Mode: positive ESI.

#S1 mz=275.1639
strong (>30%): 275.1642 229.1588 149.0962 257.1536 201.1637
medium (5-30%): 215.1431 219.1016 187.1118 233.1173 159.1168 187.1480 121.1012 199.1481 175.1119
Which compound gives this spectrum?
Level 3: related to the [M+H]+ ion of Terrecyclic Acid, C=C1C(=O)CC2C3CCC(C(=O)O)C12CC3(C)C, with +C2H2 (+26.0157 Da). (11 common, 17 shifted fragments) That gives C17H22O3 ([M+H]+). The link is tentative. Eluted at 9.9 min.
Assigned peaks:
121.1012: C9H13+
149.0962: C10H13O+
159.1168: C12H15+
175.1119: C12H15O+
187.1118: C13H15O+ (C4H8O2 lost)
187.1480: C14H19+ (C3H4O3 lost)
201.1637: C15H21+ (C2H2O3 lost)
215.1431: C15H19O+ (C2H4O2 lost)
219.1016: C13H15O3+ (C4H8 lost)
229.1588: C16H21O+ (CH2O2 lost)
257.1536: C17H21O2+ (H2O lost)
275.1642: precursor

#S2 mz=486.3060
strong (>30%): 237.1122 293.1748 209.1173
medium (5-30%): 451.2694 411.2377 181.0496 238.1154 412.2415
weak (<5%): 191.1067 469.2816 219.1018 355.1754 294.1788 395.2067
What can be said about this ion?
C25H44NO8+; most likely C25H40O8 as [M+NH4]+. No structure assigned. Confidence 0.97. Eluted at 10.1 min.
Assigned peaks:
181.0496: C9H9O4+
191.1067: C12H15O2+
209.1173: C12H17O3+
219.1018: C13H15O3+
237.1122: C13H17O4+
293.1748: C17H25O4+
355.1754: C18H27O7+
411.2377: C22H35O7+ (C3H9NO lost)
451.2694: C25H39O7+ (H2O + NH3 lost)

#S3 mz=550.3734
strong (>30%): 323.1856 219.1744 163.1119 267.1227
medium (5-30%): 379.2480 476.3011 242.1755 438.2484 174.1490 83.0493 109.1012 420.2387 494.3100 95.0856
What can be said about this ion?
Composition C31H52NO7+; not identified further. Confidence 0.95. Eluted at 10.1 min.
Assigned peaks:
83.0493: C5H7O+
95.0856: C7H11+
109.1012: C8H13+
163.1119: C11H15O+
174.1490: C9H20NO2+
219.1744: C15H23O+
242.1755: C13H24NO3+
267.1227: C14H19O5+
323.1856: C18H27O5+
379.2480: C22H35O5+
420.2387: C23H34NO6+
438.2484: C23H36NO7+
476.3011: C27H42NO6+ (C4H10O lost)
494.3100: C27H44NO7+ (C4H8 lost)

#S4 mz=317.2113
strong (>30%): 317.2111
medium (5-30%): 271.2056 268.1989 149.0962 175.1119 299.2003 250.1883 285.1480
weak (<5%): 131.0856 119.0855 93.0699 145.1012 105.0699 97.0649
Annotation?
Composition C20H29O3+; not identified further. Confidence 1.00. Eluted at 10.1 min.
Assigned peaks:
93.0699: C7H9+
97.0649: C6H9O+
105.0699: C8H9+
119.0855: C9H11+
131.0856: C10H11+
145.1012: C11H13+
149.0962: C10H13O+
175.1119: C12H15O+
271.2056: C19H27O+ (CH2O2 lost)
299.2003: C20H27O2+ (H2O lost)
317.2111: precursor

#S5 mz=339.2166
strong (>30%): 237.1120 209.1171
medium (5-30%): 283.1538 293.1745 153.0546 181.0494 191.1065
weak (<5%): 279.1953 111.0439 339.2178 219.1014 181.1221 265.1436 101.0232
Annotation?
Composition C19H31O5+; not identified further. Confidence 0.98. Eluted at 10.3 min.
Assigned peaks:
153.0546: C8H9O3+
181.0494: C9H9O4+
191.1065: C12H15O2+
209.1171: C12H17O3+
237.1120: C13H17O4+
279.1953: C17H27O3+ (C2H4O2 lost)
283.1538: C15H23O5+ (C4H8 lost)
293.1745: C17H25O4+ (C2H6O lost)
339.2178: precursor

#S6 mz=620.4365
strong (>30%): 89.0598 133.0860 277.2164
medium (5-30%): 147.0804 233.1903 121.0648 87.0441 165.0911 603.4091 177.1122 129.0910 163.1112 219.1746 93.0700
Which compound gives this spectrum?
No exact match. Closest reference: Nonoxynol-9, CCCCCCCCCc1ccc(OCCOCCOCCOCCOCCOCCOCCOCCOCCO)cc1 ([M+NH4]+ 634.4525), shifted by -14.0157 (-CH2). 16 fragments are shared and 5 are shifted. Formula C32H58O10, [M+NH4]+. Treat the relationship as a lead only. Eluted at 10.3 min.
Assigned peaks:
87.0441: C4H7O2+
89.0598: C4H9O2+
93.0700: C7H9+
121.0648: C8H9O+
133.0860: C6H13O3+
147.0804: C10H11O+
163.1112: C11H15O+
165.0911: C10H13O2+
177.1122: C8H17O4+
233.1903: C16H25O+
277.2164: C18H29O2+
603.4091: C32H59O10+ (NH3 lost)

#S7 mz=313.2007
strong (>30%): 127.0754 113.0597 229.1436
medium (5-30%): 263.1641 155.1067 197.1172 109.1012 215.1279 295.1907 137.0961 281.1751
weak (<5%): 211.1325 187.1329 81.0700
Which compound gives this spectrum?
Composition C17H29O5+; not identified further. Confidence 0.91. Eluted at 10.3 min.
Assigned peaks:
109.1012: C8H13+
113.0597: C6H9O2+
127.0754: C7H11O2+
137.0961: C9H13O+
155.1067: C9H15O2+
197.1172: C11H17O3+
211.1325: C12H19O3+
215.1279: C11H19O4+ (C6H10O lost)
229.1436: C12H21O4+ (C5H8O lost)
263.1641: C16H23O3+ (CH6O2 lost)
281.1751: C16H25O4+ (CH4O lost)
295.1907: C17H27O4+ (H2O lost)

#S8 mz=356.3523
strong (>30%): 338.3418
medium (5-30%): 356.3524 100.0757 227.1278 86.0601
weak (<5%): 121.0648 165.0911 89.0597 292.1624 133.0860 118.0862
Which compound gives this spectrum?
C22H46NO2+; most likely C22H45NO2 as [M+H]+. No structure assigned. Confidence 0.98. Eluted at 10.4 min.
Assigned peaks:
86.0601: C4H8NO+
100.0757: C5H10NO+
338.3418: C22H44NO+ (H2O lost)
356.3524: precursor

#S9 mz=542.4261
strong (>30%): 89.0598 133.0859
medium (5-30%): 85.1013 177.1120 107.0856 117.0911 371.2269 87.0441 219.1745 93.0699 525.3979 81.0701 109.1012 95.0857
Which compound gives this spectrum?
C27H60NO9+; most likely C27H56O9 as [M+NH4]+. No structure assigned. Likely class: Organooxygen compounds. Confidence 0.96. Eluted at 10.5 min.
Structure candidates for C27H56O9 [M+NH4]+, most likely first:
52% CCCCCCCCCCCOCCOCCOCCOCCOCCOCCOCCOCCO
48% none of these
Assigned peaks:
81.0701: C6H9+
85.1013: C6H13+
87.0441: C4H7O2+
89.0598: C4H9O2+
93.0699: C7H9+
95.0857: C7H11+
107.0856: C8H11+
109.1012: C8H13+
117.0911: C6H13O2+
133.0859: C6H13O3+
177.1120: C8H17O4+
219.1745: C15H23O+
371.2269: C16H35O9+

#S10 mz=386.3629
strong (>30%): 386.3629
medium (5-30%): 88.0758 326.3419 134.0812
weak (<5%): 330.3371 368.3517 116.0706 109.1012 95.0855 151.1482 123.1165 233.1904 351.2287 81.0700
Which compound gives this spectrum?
Composition C23H48NO3+; not identified further. Confidence 0.98. Eluted at 10.5 min.
Assigned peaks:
88.0758: C4H10NO+
95.0855: C7H11+
109.1012: C8H13+
116.0706: C5H10NO2+
123.1165: C9H15+
134.0812: C5H12NO3+
151.1482: C11H19+
326.3419: C21H44NO+ (C2H4O2 lost)
330.3371: C20H44NO2+ (C3H4O lost)
368.3517: C23H46NO2+ (H2O lost)
386.3629: precursor

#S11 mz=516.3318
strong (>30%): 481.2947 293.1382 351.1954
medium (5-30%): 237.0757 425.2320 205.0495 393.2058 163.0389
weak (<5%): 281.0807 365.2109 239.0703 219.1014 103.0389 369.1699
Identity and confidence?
C30H46NO6+; most likely C30H42O6 as [M+NH4]+. No structure assigned. Confidence 0.95. Eluted at 10.6 min.
Assigned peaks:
163.0389: C9H7O3+
205.0495: C11H9O4+
237.0757: C12H13O5+
281.0807: C17H13O4+
293.1382: C16H21O5+
481.2947: C30H41O5+ (H2O + NH3 lost)

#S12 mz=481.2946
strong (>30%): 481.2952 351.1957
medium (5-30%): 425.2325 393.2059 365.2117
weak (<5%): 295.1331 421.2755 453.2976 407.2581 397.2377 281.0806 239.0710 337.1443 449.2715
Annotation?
Composition C30H41O5+; not identified further. Confidence 0.94. Eluted at 10.6 min.
Assigned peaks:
281.0806: C17H13O4+
295.1331: C19H19O3+
351.1957: C23H27O3+
365.2117: C24H29O3+
393.2059: C25H29O4+ (C5H12O lost)
397.2377: C25H33O4+ (C5H8O lost)
407.2581: C27H35O3+ (C3H6O2 lost)
425.2325: C26H33O5+ (C4H8 lost)
481.2952: precursor

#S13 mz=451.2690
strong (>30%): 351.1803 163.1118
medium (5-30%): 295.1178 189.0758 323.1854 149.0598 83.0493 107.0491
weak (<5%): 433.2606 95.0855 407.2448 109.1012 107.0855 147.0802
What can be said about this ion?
C25H39O7+; most likely C25H38O7 as [M+H]+. No structure assigned. Confidence 0.83. Eluted at 10.6 min.
Assigned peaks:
83.0493: C5H7O+
107.0491: C7H7O+
149.0598: C9H9O2+
163.1118: C11H15O+
189.0758: C8H13O5+
295.1178: C15H19O6+
323.1854: C18H27O5+
351.1803: C19H27O6+

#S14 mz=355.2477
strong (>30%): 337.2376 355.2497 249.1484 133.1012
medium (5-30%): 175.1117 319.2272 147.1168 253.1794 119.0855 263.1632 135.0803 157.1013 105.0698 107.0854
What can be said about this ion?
C20H35O5+; most likely C20H34O5 as [M+H]+. No structure assigned. Confidence 0.86. Eluted at 10.6 min.
Assigned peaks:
105.0698: C8H9+
107.0854: C8H11+
119.0855: C9H11+
133.1012: C10H13+
135.0803: C9H11O+
147.1168: C11H15+
157.1013: C12H13+
175.1117: C12H15O+
253.1794: C15H25O3+
319.2272: C20H31O3+ (2 H2O lost)
337.2376: C20H33O4+ (H2O lost)
355.2497: precursor

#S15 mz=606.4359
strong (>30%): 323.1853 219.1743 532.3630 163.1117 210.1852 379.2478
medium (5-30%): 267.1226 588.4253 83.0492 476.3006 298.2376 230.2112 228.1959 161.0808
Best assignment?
C35H60NO7+; most likely C35H59NO7 as [M+H]+. No structure assigned. Confidence 0.79. Eluted at 10.6 min.
Assigned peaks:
83.0492: C5H7O+
161.0808: C7H13O4+
163.1117: C11H15O+
210.1852: C13H24NO+
219.1743: C15H23O+
228.1959: C13H26NO2+
230.2112: C13H28NO2+
267.1226: C14H19O5+
298.2376: C17H32NO3+
323.1853: C18H27O5+
379.2478: C22H35O5+
476.3006: C27H42NO6+
532.3630: C31H50NO6+ (C4H10O lost)
588.4253: C35H58NO6+ (H2O lost)

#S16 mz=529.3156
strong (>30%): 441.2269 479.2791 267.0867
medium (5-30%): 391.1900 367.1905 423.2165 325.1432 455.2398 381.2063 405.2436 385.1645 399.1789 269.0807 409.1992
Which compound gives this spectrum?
No confident match or formula. Eluted at 10.7 min.

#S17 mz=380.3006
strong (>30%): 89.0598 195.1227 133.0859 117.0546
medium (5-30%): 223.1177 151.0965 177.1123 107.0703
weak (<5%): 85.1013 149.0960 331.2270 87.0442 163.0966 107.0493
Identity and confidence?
C19H42NO6+; most likely C19H38O6 as [M+NH4]+. No structure assigned. Confidence 0.91. Eluted at 10.7 min.
Structure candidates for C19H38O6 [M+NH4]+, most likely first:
46% methyl 2-[2-[2-(2-decoxyethoxy)ethoxy]ethoxy]acetate, CCCCCCCCCCOCCOCCOCCOCC(=O)OC
54% none of these
Assigned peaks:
85.1013: C6H13+
89.0598: C4H9O2+
107.0703: C4H11O3+
117.0546: C5H9O3+
133.0859: C6H13O3+
151.0965: C6H15O4+
177.1123: C8H17O4+
195.1227: C8H19O5+
223.1177: C9H19O6+

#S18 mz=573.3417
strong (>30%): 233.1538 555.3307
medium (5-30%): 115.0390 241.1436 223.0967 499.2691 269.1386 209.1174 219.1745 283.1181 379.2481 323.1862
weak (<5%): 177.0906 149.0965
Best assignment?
Best ion formula, uncertain: C33H49O8+. Confidence 0.63. Eluted at 10.7 min.
Assigned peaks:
115.0390: C5H7O3+
209.1174: C12H17O3+
219.1745: C15H23O+
223.0967: C12H15O4+
233.1538: C15H21O2+
241.1436: C13H21O4+
269.1386: C14H21O5+
283.1181: C14H19O6+
323.1862: C18H27O5+
379.2481: C22H35O5+
499.2691: C29H39O7+ (C4H10O lost)
555.3307: C33H47O7+ (H2O lost)

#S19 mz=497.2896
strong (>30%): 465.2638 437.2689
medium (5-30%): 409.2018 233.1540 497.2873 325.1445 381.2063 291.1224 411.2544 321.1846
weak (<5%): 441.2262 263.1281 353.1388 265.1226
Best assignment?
Composition C30H41O6+; not identified further. Confidence 1.00. Eluted at 10.7 min.
Assigned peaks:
233.1540: C15H21O2+
291.1224: C16H19O5+
321.1846: C22H25O2+
325.1445: C20H21O4+
381.2063: C24H29O4+
409.2018: C25H29O5+ (C5H12O lost)
437.2689: C28H37O4+ (C2H4O2 lost)
441.2262: C26H33O6+ (C4H8 lost)
465.2638: C29H37O5+ (CH4O lost)
497.2873: precursor

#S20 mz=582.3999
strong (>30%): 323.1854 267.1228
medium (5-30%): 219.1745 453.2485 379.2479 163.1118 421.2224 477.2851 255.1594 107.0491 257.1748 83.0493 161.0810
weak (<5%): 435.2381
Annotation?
C32H56NO8+; most likely C32H52O8 as [M+NH4]+. No structure assigned. Confidence 0.92. Eluted at 10.8 min.
Assigned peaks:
83.0493: C5H7O+
107.0491: C7H7O+
161.0810: C7H13O4+
163.1118: C11H15O+
219.1745: C15H23O+
255.1594: C14H23O4+
257.1748: C14H25O4+
267.1228: C14H19O5+
323.1854: C18H27O5+
379.2479: C22H35O5+
453.2485: C24H37O8+

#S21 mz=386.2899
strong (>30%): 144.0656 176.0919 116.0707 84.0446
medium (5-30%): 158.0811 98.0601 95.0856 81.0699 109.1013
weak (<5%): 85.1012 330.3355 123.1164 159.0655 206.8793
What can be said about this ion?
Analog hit: aminoadipic-acid-C14:0 | CCCCCCCCCCCCCC(=O)NC(CCCC(=O)O)C(=O)O | [M+H]+ | delta +14.0157 | +CH2. (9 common, 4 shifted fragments) Formula C21H39NO5, [M+H]+. Reads as one more CH2 (methylated form or homolog). Eluted at 10.8 min.
Assigned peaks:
81.0699: C6H9+
84.0446: C4H6NO+
85.1012: C6H13+
95.0856: C7H11+
98.0601: C5H8NO+
109.1013: C8H13+
116.0707: C5H10NO2+
123.1164: C9H15+
144.0656: C6H10NO3+
158.0811: C7H12NO3+
159.0655: C7H11O4+
176.0919: C7H14NO4+

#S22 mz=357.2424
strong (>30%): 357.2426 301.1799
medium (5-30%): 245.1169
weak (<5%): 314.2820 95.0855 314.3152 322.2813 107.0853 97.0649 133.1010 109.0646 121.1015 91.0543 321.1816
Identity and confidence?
Composition C23H33O3+; not identified further. Confidence 0.95. Eluted at 10.9 min.
Assigned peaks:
95.0855: C7H11+
107.0853: C8H11+
245.1169: C15H17O3+
301.1799: C19H25O3+ (C4H8 lost)
357.2426: precursor

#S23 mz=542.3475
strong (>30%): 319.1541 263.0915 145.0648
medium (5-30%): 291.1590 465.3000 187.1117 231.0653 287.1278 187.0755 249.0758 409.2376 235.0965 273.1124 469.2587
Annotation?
Composition C32H48NO6+; not identified further. Confidence 0.99. Eluted at 11.0 min.
Assigned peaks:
145.0648: C10H9O+
187.0755: C12H11O2+
187.1117: C13H15O+
231.0653: C13H11O4+
235.0965: C13H15O4+
249.0758: C13H13O5+
263.0915: C14H15O5+
273.1124: C16H17O4+
287.1278: C17H19O4+
291.1590: C17H23O4+
319.1541: C18H23O5+
409.2376: C26H33O4+
465.3000: C30H41O4+ (C2H7NO2 lost)
469.2587: C28H37O6+ (C4H11N lost)

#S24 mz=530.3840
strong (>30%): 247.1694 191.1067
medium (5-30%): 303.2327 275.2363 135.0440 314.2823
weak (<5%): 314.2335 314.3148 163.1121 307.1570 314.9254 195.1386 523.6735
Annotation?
Composition C32H52NO5+; not identified further. Confidence 0.96. Eluted at 11.1 min.
Assigned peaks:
135.0440: C8H7O2+
191.1067: C12H15O2+
247.1694: C16H23O2+
275.2363: C19H31O+
303.2327: C20H31O2+
314.2335: C17H32NO4+

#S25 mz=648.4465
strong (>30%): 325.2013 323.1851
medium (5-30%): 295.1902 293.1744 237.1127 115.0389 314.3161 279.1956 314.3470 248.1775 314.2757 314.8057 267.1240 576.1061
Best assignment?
Unknown. Eluted at 11.1 min.

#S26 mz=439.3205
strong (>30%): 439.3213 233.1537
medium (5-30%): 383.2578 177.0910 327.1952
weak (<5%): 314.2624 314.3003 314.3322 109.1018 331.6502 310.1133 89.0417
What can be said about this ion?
C29H43O3+; most likely C29H42O3 as [M+H]+. No structure assigned. Confidence 0.98. Eluted at 11.1 min.
Structure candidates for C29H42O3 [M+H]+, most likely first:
30% bis(3,5-ditert-butyl-4-hydroxyphenyl)methanone, CC(C)(C)c1cc(C(=O)c2cc(C(C)(C)C)c(O)c(C(C)(C)C)c2)cc(C(C)(C)C)c1O
22% (2,4-ditert-butylphenyl) 3,5-ditert-butyl-4-hydroxybenzoate, CC(C)(C)c1ccc(OC(=O)c2cc(C(C)(C)C)c(O)c(C(C)(C)C)c2)c(C(C)(C)C)c1
7% bis(2,6-ditert-butyl-4-hydroxyphenyl)methanone, CC(C)(C)c1cc(O)cc(C(C)(C)C)c1C(=O)c1c(C(C)(C)C)cc(O)cc1C(C)(C)C
4% bis(2,5-ditert-butyl-4-hydroxyphenyl)methanone, CC(C)(C)c1cc(C(=O)c2cc(C(C)(C)C)c(O)cc2C(C)(C)C)c(C(C)(C)C)cc1O
4% bis(2,3-ditert-butyl-4-hydroxyphenyl)methanone, CC(C)(C)c1c(O)ccc(C(=O)c2ccc(O)c(C(C)(C)C)c2C(C)(C)C)c1C(C)(C)C
33% none of these
Assigned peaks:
177.0910: C11H13O2+
233.1537: C15H21O2+
327.1952: C21H27O3+
383.2578: C25H35O3+ (C4H8 lost)
439.3213: precursor

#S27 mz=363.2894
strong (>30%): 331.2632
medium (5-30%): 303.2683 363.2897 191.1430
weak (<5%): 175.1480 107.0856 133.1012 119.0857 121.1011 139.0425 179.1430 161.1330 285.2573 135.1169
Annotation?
Composition C23H39O3+; not identified further. Confidence 1.00. Eluted at 11.1 min.
Assigned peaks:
191.1430: C13H19O+
303.2683: C21H35O+ (C2H4O2 lost)
331.2632: C22H35O2+ (CH4O lost)
363.2897: precursor

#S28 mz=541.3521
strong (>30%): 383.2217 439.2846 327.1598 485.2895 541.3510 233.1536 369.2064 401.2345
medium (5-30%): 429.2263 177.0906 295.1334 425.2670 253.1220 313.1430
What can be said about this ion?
C33H49O6+; most likely C33H48O6 as [M+H]+. No structure assigned. Confidence 0.93. Eluted at 11.2 min.
Assigned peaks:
177.0906: C11H13O2+
233.1536: C15H21O2+
253.1220: C17H17O2+
295.1334: C19H19O3+
313.1430: C19H21O4+
327.1598: C20H23O4+
369.2064: C23H29O4+
383.2217: C24H31O4+
429.2263: C25H33O6+
439.2846: C28H39O4+
485.2895: C29H41O6+ (C4H8 lost)
541.3510: precursor

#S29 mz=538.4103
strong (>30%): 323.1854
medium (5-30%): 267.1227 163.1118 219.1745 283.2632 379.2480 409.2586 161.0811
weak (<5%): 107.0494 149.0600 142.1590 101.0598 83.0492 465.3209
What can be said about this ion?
Precursor ion composition C31H56NO6+; no structure assigned. Eluted at 11.2 min.
Assigned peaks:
107.0494: C7H7O+
161.0811: C7H13O4+
163.1118: C11H15O+
219.1745: C15H23O+
267.1227: C14H19O5+
283.2632: C18H35O2+
323.1854: C18H27O5+
379.2480: C22H35O5+
409.2586: C23H37O6+

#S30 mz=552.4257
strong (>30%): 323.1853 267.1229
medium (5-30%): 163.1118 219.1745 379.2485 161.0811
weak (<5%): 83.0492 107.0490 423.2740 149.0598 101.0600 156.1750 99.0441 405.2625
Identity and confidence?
Level 4: C32H58NO6+. Eluted at 11.4 min.
Assigned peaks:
83.0492: C5H7O+
107.0490: C7H7O+
149.0598: C9H9O2+
161.0811: C7H13O4+
163.1118: C11H15O+
219.1745: C15H23O+
267.1229: C14H19O5+
323.1853: C18H27O5+
379.2485: C22H35O5+
423.2740: C24H39O6+

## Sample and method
Source given for the study: Ocean Environmental Samples
MS platform: Q Exactive
Run details: method: Q Exactive LC-MS
Title: 220420 PlumesBlooms EnvMetabOrbi
MassIVE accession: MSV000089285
